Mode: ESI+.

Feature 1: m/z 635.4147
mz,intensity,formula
71.0498,31,C4H7O+
85.0289,62,C4H5O2+
129.0546,26,C6H9O3+
175.1479,20,C13H19+
177.1637,22,C13H21+
187.1480,49,C14H19+
189.1636,34,C14H21+
201.1637,71,C15H21+
203.1793,24,C15H23+
213.1637,20,C16H21+
215.1796,21,C16H23+
219.1743,47,C15H23O+
235.1685,21,C15H23O2+
247.1691,30,C16H23O2+
261.1848,23,C17H25O2+
327.2314,23,C22H31O2+
389.3203,23,
407.3303,76,C29H43O+
423.3248,20,C29H43O2+
435.3255,81,
453.3359,100,C30H45O3+
471.3469,72,C30H47O4+
ID: Likely formula C36H58O9 ([M+H]+, ion C36H59O9+). Class: Prenol lipids. Observed at 5.2 min.
Candidates for C36H58O9 [M+H]+, with the chance of each: CC1OC(OC2C(O)CC3(C)C(CCC4(C)C3CC=C3C5CC(C)(C)CCC5(C(=O)O)CCC34C)C2(C)CO)C(O)C(O)C1O (in silico) (0.11) | not listed (0.89)

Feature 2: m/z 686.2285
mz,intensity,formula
97.0288,59,C5H5O2+
195.0651,39,C10H11O4+
225.0756,100,C11H13O5+
235.0957,4,C13H15O4+
263.0911,6,C14H15O5+
291.0861,38,C15H15O6+
309.0964,13,C15H17O7+
327.1071,10,C15H19O8+
ID: Likely formula C30H36O17 ([M+NH4]+, ion C30H40NO17+). Class: Tannins. Observed at 5.2 min.

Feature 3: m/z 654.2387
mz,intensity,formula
85.0289,28,C4H5O2+
97.0287,12,C5H5O2+
105.0186,13,C3H5O4+
109.0286,14,C6H5O2+
127.0391,39,C6H7O3+
137.0597,34,C8H9O2+
145.0495,21,C6H9O4+
159.0286,13,C6H7O5+
167.0703,21,C9H11O3+
173.0595,16,C11H9O2+
175.0752,66,C11H11O2+
187.0752,19,C12H11O2+
205.0858,100,C12H13O3+
217.0859,28,C13H13O3+
235.0962,52,C13H15O4+
247.0963,11,C14H15O4+
265.1067,42,C14H17O5+
300.0985,11,C17H16O5+•
321.1114,9,C20H17O4+
341.1383,12,C20H21O5+
353.1381,20,C21H21O5+
371.1489,40,C21H23O6+
ID: Likely formula C30H36O15 ([M+NH4]+, ion C30H40NO15+). Class: Lignan glycosides. Observed at 5.0 min.

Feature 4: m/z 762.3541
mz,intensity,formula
85.0289,5,C4H5O2+
105.0186,4,
127.0392,7,C6H7O3+
145.0495,4,
181.0858,14,C10H13O3+
189.0910,3,
203.1065,15,C13H15O2+
215.1065,6,C14H15O2+
221.1171,20,C13H17O3+
299.2003,100,C20H27O2+
317.2109,52,C20H29O3+
341.2106,4,C22H29O3+
ID: Likely formula C35H52O17 ([M+NH4]+, ion C35H56NO17+). Class: Prenol lipids. Observed at 5.1 min.

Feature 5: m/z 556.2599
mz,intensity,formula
69.0342,7,C4H5O+
81.0342,6,C5H5O+
85.0289,54,C4H5O2+
87.0082,12,C3H3O3+
97.0288,22,C5H5O2+
99.0445,6,C5H7O2+
105.0186,99,C3H5O4+
109.0287,27,C6H5O2+
127.0391,100,C6H7O3+
145.0495,58,C6H9O4+
159.0287,11,C6H7O5+
189.0390,5,C7H9O6+
213.0390,12,C9H9O6+
231.0499,47,C9H11O7+
249.0603,17,C9H13O8+
253.0703,4,C12H13O6+
271.0808,3,
ID: Likely formula C23H38O14 ([M+NH4]+, ion C23H42NO14+). Observed at 5.1 min.

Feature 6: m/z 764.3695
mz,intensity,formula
69.0344,6,C4H5O+
85.0289,46,C4H5O2+
87.0082,13,C3H3O3+
97.0287,19,C5H5O2+
99.0444,5,C5H7O2+
105.0186,90,C3H5O4+
109.0286,32,C6H5O2+
127.0390,100,C6H7O3+
145.0495,51,C6H9O4+
147.0288,7,C5H7O5+
159.0286,13,C6H7O5+
189.0389,5,C7H9O6+
213.0396,16,C9H9O6+
231.0497,62,C9H11O7+
231.0718,4,C6H15O9+
249.0607,24,C9H13O8+
255.2106,11,C19H27+
271.0804,5,C12H15O7+
273.2209,10,C19H29O+
301.2168,10,C20H29O2+
339.1213,10,C20H19O5+
428.1434,5,
ID: Likely formula C35H54O17 ([M+NH4]+, ion C35H58NO17+). Class: Prenol lipids. Observed at 4.9 min.

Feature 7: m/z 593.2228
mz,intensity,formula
57.0343,4,C3H5O+
85.0289,8,C4H5O2+
99.0808,51,C6H11O+
109.0287,3,
127.0391,9,C6H7O3+
145.0495,3,
229.0853,5,C14H13O3+
241.0855,10,C15H13O3+
253.0857,9,C16H13O3+
259.0962,22,C15H15O4+
281.1534,10,C19H21O2+
291.1385,3,
299.1638,3,
309.1483,24,C20H21O3+
327.1587,86,C20H23O4+
345.1693,100,C20H25O5+
ID: Ion formula C29H37O13+; adduct and structure open. Observed at 5.0 min.

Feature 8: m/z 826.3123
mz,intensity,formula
69.0341,4,
129.0546,9,C6H9O3+
177.0545,48,C10H9O3+
189.0757,6,C8H13O5+
314.1383,100,C18H20NO4+
356.1492,4,C20H22NO5+
502.2068,29,C26H32NO9+
ID: Likely formula C38H51NO19 ([M+H]+, ion C38H52NO19+). Class: Organooxygen compounds. Observed at 5.0 min.

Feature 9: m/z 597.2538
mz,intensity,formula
83.0861,7,C6H11+
85.0290,3,
127.0390,4,C6H7O3+
177.0545,4,C10H9O3+
195.0653,5,C10H11O4+
203.0700,5,C12H11O3+
215.1061,7,C14H15O2+
217.0858,52,C13H13O3+
229.0859,15,C14H13O3+
231.1015,9,C14H15O3+
235.0964,8,C13H15O4+
243.1016,12,C15H15O3+
245.1171,5,C15H17O3+
257.1166,4,
271.1330,7,C17H19O3+
271.1689,7,C18H23O2+
295.1693,7,C20H23O2+
313.1796,100,C20H25O3+
331.1900,45,C20H27O4+
349.2008,14,C20H29O5+
597.2546,3,precursor
ID: Likely formula C29H40O13 ([M+H]+, ion C29H41O13+). Class: Prenol lipids. Observed at 5.2 min.

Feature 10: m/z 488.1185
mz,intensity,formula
107.0494,3,
136.0757,3,
160.0756,3,
174.0549,29,C10H8NO2+
191.0337,17,C10H7O4+
263.0697,3,
280.0966,5,C17H14NO3+
290.0809,6,C18H12NO3+
298.1070,8,C17H16NO4+
308.0913,40,C18H14NO4+
326.1018,100,C18H16NO5+
354.0966,6,C19H16NO6+
372.1074,18,C19H18NO7+
424.1018,3,
442.1131,6,C22H20NO9+ (CH2O2 lost)
ID: Likely formula C23H21NO11 ([M+H]+, ion C23H22NO11+). Class: Carboxylic acids and derivatives. Observed at 5.2 min.

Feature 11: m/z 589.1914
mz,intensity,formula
55.0550,15,C4H7+
83.0860,46,C6H11+
127.0390,4,
255.0648,6,C15H11O4+
259.0599,8,C14H11O5+
271.0597,30,C15H11O5+
273.0757,5,C15H13O5+
281.0807,3,
323.1273,16,C20H19O4+
326.1143,31,C19H18O5+•
341.1378,100,C20H21O5+
589.1914,3,precursor
ID: Ion formula C29H33O13+; adduct and structure open. Observed at 5.2 min.

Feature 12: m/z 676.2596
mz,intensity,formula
69.0342,4,C4H5O+
85.0289,4,
109.0287,6,C6H5O2+
111.0443,3,
127.0390,9,C6H7O3+
129.0546,8,C6H9O3+
147.0440,43,C9H7O2+
187.0600,10,C8H11O5+
189.0756,4,
205.0707,4,C8H13O6+
284.1278,100,C17H18NO3+
472.1964,13,C25H30NO8+
ID: Likely formula C33H41NO14 ([M+H]+, ion C33H42NO14+). Observed at 5.2 min.

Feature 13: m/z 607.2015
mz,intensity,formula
55.0550,7,C4H7+
83.0860,23,C6H11+
259.0598,5,C14H11O5+
271.0597,14,C15H11O5+
273.0756,4,C15H13O5+
299.0909,6,C17H15O5+
323.1275,9,C20H19O4+
326.1144,15,C19H18O5+•
341.1380,100,C20H21O5+
589.1909,11,C29H33O13+ (H2O lost)
ID: Likely formula C29H34O14 ([M+H]+, ion C29H35O14+). Observed at 5.2 min.
Candidates for C29H34O14 [M+H]+, with the chance of each: CC1(C)CCCC2(C)C1=C(O)C(=O)c1c2c(O)c2oc(COC3OC(COC(=O)CC(=O)O)C(O)C(O)C3O)cc2c1O (in silico) (0.12) | not listed (0.88)

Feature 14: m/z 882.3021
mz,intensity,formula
69.0341,4,C4H5O+
127.0389,3,
129.0546,9,C6H9O3+
147.0439,44,C9H7O2+
189.0756,4,C8H13O5+
284.1278,100,C17H18NO3+
326.1374,4,C19H20NO4+
472.1963,28,C25H30NO8+
ID: Likely formula C40H51NO21 ([M+H]+, ion C40H52NO21+). Class: Organooxygen compounds. Observed at 5.1 min.

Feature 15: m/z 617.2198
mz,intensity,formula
109.1013,2,
149.1319,2,C11H17+
189.1635,3,C14H21+
201.1639,2,C15H21+
203.1791,4,C15H23+
227.0519,4,C8H12NaO6+
271.0424,4,C9H12NaO8+
351.1563,17,C20H24NaO4+
369.1670,49,C20H26NaO5+
391.3340,2,
437.3393,4,
513.2114,6,
531.2197,18,C26H36NaO10+ (C3H2O3 lost)
555.2196,18,C28H36NaO10+ (CH2O3 lost)
573.2300,44,C28H38NaO11+ (CO2 lost)
599.2098,38,C29H36NaO12+ (H2O lost)
617.2202,100,precursor
ID: Likely formula C29H38O13 ([M+Na]+, ion C29H38NaO13+). Observed at 5.1 min.

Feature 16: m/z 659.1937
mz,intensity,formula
167.0706,2,C9H11O3+
227.0519,5,C8H12NaO6+
271.0421,8,C9H12NaO8+
304.2794,2,
410.1324,5,
411.1410,10,C21H24NaO7+
489.7923,2,
495.3606,2,
506.0297,2,
573.1946,12,C27H34NaO12+ (C3H2O3 lost)
580.6570,2,
597.1938,2,
615.2046,53,C29H36NaO13+ (CO2 lost)
659.1935,100,precursor
ID: Likely formula C30H36O15 ([M+Na]+, ion C30H36NaO15+). Observed at 4.9 min.

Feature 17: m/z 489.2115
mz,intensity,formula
215.0701,11,C13H11O3+
217.0858,7,C13H13O3+
231.0648,4,
294.1247,4,
309.1481,31,C20H21O3+
327.1588,100,C20H23O4+
489.2111,11,precursor
ID: Tentative composition C26H33O9+. Observed at 5.1 min.

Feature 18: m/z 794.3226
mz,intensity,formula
167.0702,19,C9H11O3+
179.0701,6,C10H11O3+
181.0494,48,C9H9O4+
191.0701,100,C11H11O3+
195.0651,5,C10H11O4+
205.0854,6,C12H13O3+
209.0807,5,C11H13O4+
217.0863,4,C13H13O3+
219.1013,12,C13H15O3+
233.0807,9,C13H13O4+
235.0962,9,C13H15O4+
263.0911,58,C14H15O5+
267.1019,4,C17H15O3+
297.1130,4,
325.1071,7,C19H17O5+
357.1328,17,C20H21O6+
367.1164,5,C21H19O6+
369.1332,4,C21H21O6+
385.1273,35,C21H21O7+
387.1441,4,C21H23O7+
399.1441,11,C22H23O7+
417.1541,81,C22H25O8+
ID: Likely formula C38H48O17 ([M+NH4]+, ion C38H52NO17+). Class: Lignan glycosides. Observed at 5.0 min.

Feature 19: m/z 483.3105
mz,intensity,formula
83.0496,39,C5H7O+
95.0860,13,C7H11+
147.1167,34,C11H15+
159.1171,16,C12H15+
161.1321,21,C12H17+
173.1323,21,C13H17+
187.1483,34,C14H19+
201.1636,20,C15H21+
205.1585,50,C14H21O+
217.1583,16,C15H21O+
219.1384,36,C14H19O2+
219.1735,14,C15H23O+
231.1379,27,C15H19O2+
233.1532,100,C15H21O2+
391.2997,29,C28H39O+ (C2H4O4 lost)
397.2197,18,
419.2955,16,C29H39O2+ (CH2O2 + H2O lost)
425.2673,14,C27H37O4+ (C3H6O lost)
437.3044,23,C29H41O3+ (CH2O2 lost)
439.2299,90,
465.2997,16,C30H41O4+ (H2O lost)
483.3092,60,precursor
ID: Ion formula C30H43O5+; adduct and structure open. Observed at 4.9 min.

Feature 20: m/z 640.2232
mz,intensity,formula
97.0287,100,C5H5O2+
149.0233,5,C8H5O3+
167.0338,56,C8H7O4+
191.0337,13,C10H7O4+
199.0753,3,
259.0599,6,C14H11O5+
261.0758,5,C14H13O5+
287.0547,47,C15H11O6+
305.0653,29,C15H13O7+
323.0760,10,C15H15O8+
467.1187,3,
ID: Likely formula C29H34O15 ([M+NH4]+, ion C29H38NO15+). Observed at 5.0 min.

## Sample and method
Sample origin: Teucrium scorodonia
MS platform: Orbitrap Fusion
Setting: botanical garden, adult live plants
Material: stem
Project: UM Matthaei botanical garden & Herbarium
Tags: Plant peptides
